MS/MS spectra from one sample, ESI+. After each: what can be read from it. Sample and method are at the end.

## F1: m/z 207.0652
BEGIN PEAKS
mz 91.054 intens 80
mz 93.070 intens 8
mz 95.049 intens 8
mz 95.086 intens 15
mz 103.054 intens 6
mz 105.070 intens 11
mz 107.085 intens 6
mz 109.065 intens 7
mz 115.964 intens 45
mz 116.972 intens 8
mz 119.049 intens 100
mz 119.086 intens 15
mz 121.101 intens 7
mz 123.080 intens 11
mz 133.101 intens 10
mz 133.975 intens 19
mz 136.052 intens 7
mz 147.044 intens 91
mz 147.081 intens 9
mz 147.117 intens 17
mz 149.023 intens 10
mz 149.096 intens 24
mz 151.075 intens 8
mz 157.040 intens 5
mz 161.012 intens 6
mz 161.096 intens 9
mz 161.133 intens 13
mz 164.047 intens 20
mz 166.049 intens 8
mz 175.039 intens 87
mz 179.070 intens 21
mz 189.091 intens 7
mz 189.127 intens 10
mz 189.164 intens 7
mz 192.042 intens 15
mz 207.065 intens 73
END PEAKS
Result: Peaks explained: 175.039 C10H7O3+, 147.044 C9H7O2+, 119.049 C8H7O+. The ion is C11H11O4+. Likely class: Cinnamic acids and derivatives. Eluted at 9.1 min.

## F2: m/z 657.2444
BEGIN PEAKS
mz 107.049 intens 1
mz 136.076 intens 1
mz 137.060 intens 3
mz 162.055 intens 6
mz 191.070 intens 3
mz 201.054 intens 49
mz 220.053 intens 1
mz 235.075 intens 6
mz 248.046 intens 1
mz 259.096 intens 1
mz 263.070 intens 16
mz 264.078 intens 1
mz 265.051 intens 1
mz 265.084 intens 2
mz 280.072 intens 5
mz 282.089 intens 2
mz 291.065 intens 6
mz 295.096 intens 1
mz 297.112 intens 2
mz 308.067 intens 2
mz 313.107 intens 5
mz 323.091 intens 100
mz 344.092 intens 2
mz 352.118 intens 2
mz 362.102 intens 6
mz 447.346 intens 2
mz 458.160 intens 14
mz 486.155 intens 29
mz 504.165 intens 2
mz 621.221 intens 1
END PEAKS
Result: Peaks explained: 486.155 C28H24NO7+, 323.091 C19H15O5+, 263.070 C17H11O3+, 201.054 C12H9O3+. C36H37N2O10+; most likely C36H36N2O10 as [M+H]+. No structure assigned. Eluted at 8.8 min.
Structure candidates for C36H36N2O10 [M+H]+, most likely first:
- COc1cc(C2c3cc(O)c(OC)cc3C=C(C(=O)NCC(O)c3ccc(O)cc3)C2C(=O)NCC(O)c2ccc(O)cc2)ccc1O (in silico): 0.09
- COc1cc(C2Oc3c(OC)cc(C=CC(=O)NCC(O)c4ccc(O)cc4)cc3C2C(=O)NCC(O)c2ccc(O)cc2)ccc1O (in silico): 0.04
- other: 0.87

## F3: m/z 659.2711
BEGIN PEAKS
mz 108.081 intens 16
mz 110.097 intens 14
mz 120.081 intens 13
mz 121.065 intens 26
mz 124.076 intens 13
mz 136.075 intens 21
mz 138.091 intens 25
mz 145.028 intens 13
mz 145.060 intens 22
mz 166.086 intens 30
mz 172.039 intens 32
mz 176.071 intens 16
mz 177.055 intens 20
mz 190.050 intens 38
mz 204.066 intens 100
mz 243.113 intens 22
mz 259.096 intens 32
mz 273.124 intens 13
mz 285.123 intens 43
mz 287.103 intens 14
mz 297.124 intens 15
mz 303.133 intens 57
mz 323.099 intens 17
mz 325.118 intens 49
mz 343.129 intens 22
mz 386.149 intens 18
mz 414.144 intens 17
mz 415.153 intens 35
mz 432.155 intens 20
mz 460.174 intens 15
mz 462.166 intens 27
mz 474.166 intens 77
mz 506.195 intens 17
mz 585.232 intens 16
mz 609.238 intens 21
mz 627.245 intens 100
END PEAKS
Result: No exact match. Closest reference: Ep-PxB-6, C=CC1=C(C)C(=Cc2[nH]c(C3c4[nH]c(Cc5[nH]c(C=O)c(C)c5CCO)c(C)c4C(=O)C3C(=O)OC)c(CCC(=O)O)c2C)NC1=O ([M+H]+ 643.2762), shifted by +15.9949 (+O). Formula C35H38N4O9, [M+H]+. The scaffold is a hypothesis. Eluted at 9.1 min.

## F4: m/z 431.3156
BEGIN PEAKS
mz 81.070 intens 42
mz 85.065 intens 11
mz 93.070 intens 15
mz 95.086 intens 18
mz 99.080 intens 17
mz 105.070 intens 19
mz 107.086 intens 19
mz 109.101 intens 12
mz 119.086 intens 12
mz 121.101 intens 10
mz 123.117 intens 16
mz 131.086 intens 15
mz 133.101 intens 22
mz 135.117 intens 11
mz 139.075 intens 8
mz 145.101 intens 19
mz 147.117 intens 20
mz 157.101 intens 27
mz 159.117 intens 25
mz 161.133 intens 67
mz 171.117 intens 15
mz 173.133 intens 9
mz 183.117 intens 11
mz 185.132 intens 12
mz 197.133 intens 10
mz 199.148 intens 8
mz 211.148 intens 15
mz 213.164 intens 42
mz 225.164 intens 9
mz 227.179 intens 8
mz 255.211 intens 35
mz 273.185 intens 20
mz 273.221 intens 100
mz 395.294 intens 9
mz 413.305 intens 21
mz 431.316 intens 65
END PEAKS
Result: Main product ions: 273.221 C19H29O+, 161.133 C12H17+, 81.070 C6H9+. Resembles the [M+H]+ spectrum of Tigogenin (CC1CCC2(OC1)OC1CC3C4CCC5CC(O)CCC5(C)C4CCC3(C)C1C2C, m/z 417.3363); the precursor differs by +O -H2. That gives C27H42O4 ([M+H]+). The scaffold is a hypothesis. Eluted at 8.8 min.

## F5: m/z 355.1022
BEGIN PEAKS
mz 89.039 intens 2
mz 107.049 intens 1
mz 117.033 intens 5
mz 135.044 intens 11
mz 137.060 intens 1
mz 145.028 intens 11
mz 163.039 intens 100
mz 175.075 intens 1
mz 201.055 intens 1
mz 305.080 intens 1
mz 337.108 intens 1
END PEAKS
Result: Diagnostic: 163.039 caffeoyl acylium. Putatively Chlorogenic Acid (C16H18O9, [M+H]+): C(=O)(C=Cc1ccc(O)c(O)c1)OC1CC(O)(C(=O)O)CC(O)C1O Could also be Cryptochlorogenic acid (O=C(C=Cc1ccc(O)c(O)c1)OC1C(O)CC(O)(C(=O)O)CC1O). Eluted at 8.7 min.

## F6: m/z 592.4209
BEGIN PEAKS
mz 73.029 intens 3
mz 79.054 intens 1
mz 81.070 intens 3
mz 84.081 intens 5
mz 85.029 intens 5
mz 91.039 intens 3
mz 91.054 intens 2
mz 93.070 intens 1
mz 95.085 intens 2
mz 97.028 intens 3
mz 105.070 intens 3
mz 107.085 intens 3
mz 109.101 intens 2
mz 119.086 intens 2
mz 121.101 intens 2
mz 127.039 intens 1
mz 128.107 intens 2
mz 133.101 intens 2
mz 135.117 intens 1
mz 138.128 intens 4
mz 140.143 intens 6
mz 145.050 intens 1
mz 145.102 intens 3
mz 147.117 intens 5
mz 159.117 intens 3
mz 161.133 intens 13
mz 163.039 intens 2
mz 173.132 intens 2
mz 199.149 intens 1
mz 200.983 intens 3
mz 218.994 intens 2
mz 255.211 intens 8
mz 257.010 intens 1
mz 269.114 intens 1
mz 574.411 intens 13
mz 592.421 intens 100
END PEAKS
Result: Fragments: 574.411 C34H56NO6+, 255.211 C19H27+, 161.133 C12H17+, 147.117 C11H15+, 140.143 C9H18N+, 84.081 C5H10N+. C34H58NO7+; most likely C34H57NO7 as [M+H]+. No structure assigned. Likely class: Steroids and steroid derivatives. Eluted at 8.7 min.
Structure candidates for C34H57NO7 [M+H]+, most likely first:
- CC1CCC2(OC3CC4C5CCC6CC(OC7OC(CO)C(O)C(O)C7O)CCC6(C)C5CCC4(C)C3C2C)N(C)C1 (in silico): 0.17
- other: 0.83

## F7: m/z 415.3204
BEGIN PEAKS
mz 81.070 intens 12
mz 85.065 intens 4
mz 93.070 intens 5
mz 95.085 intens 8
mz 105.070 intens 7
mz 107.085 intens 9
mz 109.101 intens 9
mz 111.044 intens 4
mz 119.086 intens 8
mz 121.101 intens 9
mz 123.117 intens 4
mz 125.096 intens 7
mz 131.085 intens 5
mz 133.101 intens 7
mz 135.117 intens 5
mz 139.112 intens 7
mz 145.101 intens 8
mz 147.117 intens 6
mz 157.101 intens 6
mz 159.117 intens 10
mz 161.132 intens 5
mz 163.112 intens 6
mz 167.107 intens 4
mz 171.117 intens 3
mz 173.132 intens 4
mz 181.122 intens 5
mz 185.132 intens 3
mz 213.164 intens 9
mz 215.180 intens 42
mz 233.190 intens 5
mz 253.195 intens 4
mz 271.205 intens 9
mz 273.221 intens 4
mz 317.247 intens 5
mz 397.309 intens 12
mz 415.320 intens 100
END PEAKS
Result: Main product ions: 397.309 C27H41O2+, 215.180 C16H23+, 159.117 C12H15+, 81.070 C6H9+. The ion is C27H43O3+. Eluted at 8.7 min.
Structure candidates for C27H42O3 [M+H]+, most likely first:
- CC1COC23OC4CC5C6CCC7CC(O)CCC7(C)C6CCC5(C)C4C2(C)C3C1: 0.11
- C=C1C2C(CC3C4CCC5CC(O)CCC5(C)C4CCC32C)OC12CCC(C)CO2: 0.08
- Pseudodiosgenin, CC1=C(CCC(C)CO)OC2CC3C4CC=C5CC(O)CCC5(C)C4CCC3(C)C12: 0.04
- other: 0.77

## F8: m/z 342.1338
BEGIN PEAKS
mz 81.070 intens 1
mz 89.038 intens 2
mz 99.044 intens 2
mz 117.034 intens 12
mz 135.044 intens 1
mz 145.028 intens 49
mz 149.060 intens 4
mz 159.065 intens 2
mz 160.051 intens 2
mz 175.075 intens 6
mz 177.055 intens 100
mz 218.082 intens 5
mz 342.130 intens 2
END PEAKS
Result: Main product ions: 177.055 C10H9O3+, 145.028 C9H5O2+, 117.034 C8H5O+. The ion is C19H20NO5+. Eluted at 8.9 min.

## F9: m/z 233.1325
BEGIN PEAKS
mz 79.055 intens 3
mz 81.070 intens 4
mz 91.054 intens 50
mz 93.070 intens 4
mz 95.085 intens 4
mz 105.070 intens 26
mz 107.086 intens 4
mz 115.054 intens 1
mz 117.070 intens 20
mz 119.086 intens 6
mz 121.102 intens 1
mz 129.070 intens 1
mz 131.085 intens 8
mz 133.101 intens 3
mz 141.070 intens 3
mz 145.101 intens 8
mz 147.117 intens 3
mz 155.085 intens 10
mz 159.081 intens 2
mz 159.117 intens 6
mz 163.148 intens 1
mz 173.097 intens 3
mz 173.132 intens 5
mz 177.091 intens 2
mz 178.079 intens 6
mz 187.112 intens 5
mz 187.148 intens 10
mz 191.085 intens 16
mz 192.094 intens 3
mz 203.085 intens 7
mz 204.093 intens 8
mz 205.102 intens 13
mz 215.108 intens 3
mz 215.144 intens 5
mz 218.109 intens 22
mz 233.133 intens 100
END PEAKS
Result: Peaks explained: 191.085 C15H11+, 117.070 C9H9+, 105.070 C8H9+, 91.054 C7H7+. The ion is C18H17+. Eluted at 9.0 min.

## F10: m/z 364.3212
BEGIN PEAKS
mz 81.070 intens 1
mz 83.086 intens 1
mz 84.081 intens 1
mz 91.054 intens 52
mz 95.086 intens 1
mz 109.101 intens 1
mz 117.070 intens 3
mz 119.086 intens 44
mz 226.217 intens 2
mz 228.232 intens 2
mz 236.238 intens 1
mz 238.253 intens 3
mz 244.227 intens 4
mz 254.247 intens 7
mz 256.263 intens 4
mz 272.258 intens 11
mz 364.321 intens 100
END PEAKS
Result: Assigned ions: 272.258 C16H34NO2+, 254.247 C16H32NO+, 119.086 C9H11+, 91.054 C7H7+. The ion is C23H42NO2+. Eluted at 8.7 min.

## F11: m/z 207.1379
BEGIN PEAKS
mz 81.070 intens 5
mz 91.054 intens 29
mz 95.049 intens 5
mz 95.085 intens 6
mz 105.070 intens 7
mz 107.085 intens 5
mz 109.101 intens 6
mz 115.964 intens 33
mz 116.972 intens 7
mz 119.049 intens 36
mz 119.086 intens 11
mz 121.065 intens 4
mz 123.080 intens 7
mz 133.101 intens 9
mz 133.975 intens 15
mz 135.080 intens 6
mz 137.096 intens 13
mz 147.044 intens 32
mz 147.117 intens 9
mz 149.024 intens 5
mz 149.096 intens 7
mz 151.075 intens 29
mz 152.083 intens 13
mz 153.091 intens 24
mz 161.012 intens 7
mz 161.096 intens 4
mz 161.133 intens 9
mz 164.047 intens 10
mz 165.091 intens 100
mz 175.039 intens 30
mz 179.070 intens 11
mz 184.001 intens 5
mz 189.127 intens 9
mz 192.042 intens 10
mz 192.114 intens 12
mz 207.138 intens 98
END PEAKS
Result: Fragments: 165.091 C10H13O2+, 151.075 C9H11O2+, 119.049 C8H7O+, 91.054 C7H7+. The ion is C13H19O2+. Eluted at 9.2 min.

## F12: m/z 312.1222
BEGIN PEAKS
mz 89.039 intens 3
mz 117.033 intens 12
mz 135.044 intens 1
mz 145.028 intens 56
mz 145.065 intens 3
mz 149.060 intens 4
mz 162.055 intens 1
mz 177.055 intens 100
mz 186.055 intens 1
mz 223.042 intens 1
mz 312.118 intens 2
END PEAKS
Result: Main product ions: 177.055 C10H9O3+, 149.060 C9H9O2+, 145.028 C9H5O2+, 117.033 C8H5O+. The ion is C18H18NO4+. Eluted at 8.7 min.

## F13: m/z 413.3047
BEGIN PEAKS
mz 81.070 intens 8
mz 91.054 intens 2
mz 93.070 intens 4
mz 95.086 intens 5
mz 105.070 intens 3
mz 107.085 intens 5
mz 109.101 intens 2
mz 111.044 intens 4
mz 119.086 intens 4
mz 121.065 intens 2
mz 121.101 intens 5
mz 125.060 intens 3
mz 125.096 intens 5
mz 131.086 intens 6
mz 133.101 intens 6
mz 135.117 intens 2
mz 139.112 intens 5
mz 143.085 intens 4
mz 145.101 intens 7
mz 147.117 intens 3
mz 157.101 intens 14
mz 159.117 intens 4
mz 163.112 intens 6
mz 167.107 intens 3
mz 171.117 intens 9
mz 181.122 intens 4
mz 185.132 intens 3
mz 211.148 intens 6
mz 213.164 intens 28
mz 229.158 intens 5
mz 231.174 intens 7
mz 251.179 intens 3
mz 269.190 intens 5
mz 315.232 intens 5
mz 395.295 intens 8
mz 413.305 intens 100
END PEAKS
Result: Assigned ions: 213.164 C16H21+, 171.117 C13H15+, 157.101 C12H13+. The ion is C27H41O3+. Eluted at 8.7 min.

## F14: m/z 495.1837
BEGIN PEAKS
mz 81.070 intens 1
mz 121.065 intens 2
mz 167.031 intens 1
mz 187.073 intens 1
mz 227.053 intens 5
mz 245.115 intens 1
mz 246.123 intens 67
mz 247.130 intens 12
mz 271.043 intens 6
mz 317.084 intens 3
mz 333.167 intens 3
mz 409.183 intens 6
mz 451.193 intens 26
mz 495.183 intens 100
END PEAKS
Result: Assigned ions: 451.193 C21H32NaO9+, 271.043 C9H12NaO8+, 247.130 C13H20NaO3+. C22H32NaO11+; most likely C22H32O11 as [M+Na]+. No structure assigned. Eluted at 9.1 min.

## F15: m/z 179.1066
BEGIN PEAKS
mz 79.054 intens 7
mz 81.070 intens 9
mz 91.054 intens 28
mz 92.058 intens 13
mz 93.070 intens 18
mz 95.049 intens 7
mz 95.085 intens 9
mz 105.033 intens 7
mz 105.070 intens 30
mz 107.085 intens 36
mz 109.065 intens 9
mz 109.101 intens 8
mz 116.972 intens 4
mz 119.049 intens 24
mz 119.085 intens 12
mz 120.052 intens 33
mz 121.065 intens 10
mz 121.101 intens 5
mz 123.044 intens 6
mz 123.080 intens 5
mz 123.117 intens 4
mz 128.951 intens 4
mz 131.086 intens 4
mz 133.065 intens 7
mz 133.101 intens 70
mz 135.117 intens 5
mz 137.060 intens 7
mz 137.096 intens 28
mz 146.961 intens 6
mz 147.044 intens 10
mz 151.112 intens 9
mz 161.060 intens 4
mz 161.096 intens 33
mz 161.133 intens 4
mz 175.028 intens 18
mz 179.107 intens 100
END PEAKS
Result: Peaks explained: 161.096 C11H13O+, 133.101 C10H13+, 107.085 C8H11+. The ion is C11H15O2+. Eluted at 9.1 min.

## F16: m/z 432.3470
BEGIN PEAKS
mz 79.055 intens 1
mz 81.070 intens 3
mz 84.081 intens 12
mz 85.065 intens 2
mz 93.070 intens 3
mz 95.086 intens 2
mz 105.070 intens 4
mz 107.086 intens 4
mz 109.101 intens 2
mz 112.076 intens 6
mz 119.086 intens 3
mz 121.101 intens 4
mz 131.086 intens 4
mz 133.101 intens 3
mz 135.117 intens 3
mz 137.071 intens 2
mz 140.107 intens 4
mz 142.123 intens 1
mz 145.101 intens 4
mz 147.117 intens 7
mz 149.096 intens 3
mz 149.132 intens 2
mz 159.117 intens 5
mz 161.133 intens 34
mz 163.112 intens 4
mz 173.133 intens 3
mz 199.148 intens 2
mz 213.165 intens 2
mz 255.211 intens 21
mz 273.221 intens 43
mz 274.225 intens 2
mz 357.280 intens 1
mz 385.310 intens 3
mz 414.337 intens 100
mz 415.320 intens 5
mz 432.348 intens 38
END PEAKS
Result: Fragments: 414.337 C27H44NO2+, 273.221 C19H29O+, 161.133 C12H17+. C27H46NO3+; most likely C27H45NO3 as [M+H]+. No structure assigned. Eluted at 8.9 min.
Structure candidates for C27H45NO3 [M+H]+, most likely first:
- CC1CNC2(OC3CC4C5CCC6CC(O)CCC6(C)C5CCC4(C)C3C2C)C(O)C1: 0.10
- other: 0.90

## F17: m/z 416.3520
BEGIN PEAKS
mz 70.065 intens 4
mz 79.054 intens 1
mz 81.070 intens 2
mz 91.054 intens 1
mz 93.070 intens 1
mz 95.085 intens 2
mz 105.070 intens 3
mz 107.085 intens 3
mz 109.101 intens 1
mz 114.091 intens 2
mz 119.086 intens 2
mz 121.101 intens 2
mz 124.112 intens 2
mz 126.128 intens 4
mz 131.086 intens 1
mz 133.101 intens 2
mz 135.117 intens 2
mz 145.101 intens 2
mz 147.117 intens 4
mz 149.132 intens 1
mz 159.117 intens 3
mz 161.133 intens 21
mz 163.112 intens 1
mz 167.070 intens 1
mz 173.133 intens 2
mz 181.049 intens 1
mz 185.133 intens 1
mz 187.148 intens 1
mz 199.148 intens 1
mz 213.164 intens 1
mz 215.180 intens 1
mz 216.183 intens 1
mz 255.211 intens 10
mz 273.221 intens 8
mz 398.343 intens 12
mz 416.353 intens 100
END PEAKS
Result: Neutral losses: H2O (water) to 398.343. Neutral formula C27H45NO2 ([M+H]+); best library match Tomatidine, SMILES CC1CCC2(NC1)OC1CC3C4CCC5CC(O)CCC5(C)C4CCC3(C)C1C2C. Eluted at 8.9 min.

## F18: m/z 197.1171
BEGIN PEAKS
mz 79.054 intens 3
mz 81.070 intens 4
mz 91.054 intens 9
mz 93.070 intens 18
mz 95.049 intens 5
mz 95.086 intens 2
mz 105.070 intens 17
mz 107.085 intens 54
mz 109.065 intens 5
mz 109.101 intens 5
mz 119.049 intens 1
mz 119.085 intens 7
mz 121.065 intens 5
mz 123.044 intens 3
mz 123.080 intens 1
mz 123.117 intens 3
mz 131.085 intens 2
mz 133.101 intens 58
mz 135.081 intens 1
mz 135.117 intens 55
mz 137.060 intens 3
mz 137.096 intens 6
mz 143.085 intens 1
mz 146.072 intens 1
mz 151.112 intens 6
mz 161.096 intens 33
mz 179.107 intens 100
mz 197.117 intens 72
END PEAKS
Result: Neutral losses: H2O (water) to 179.107. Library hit: Loliolide; C11H16O3; [M+H]+; CC1(C)CC(O)CC2(C)OC(=O)C=C12. Eluted at 9.1 min.

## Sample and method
Source: Solanum lycopersicum
Instrument: Q Exactive
Preparation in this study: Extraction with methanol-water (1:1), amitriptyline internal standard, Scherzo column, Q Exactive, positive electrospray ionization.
Material: Seedling
Extract: methanol-water (1:1)
Method: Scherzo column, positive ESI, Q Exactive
Time: 3 days post planting
Project: Tomato Endophyte Positive Mode
Repository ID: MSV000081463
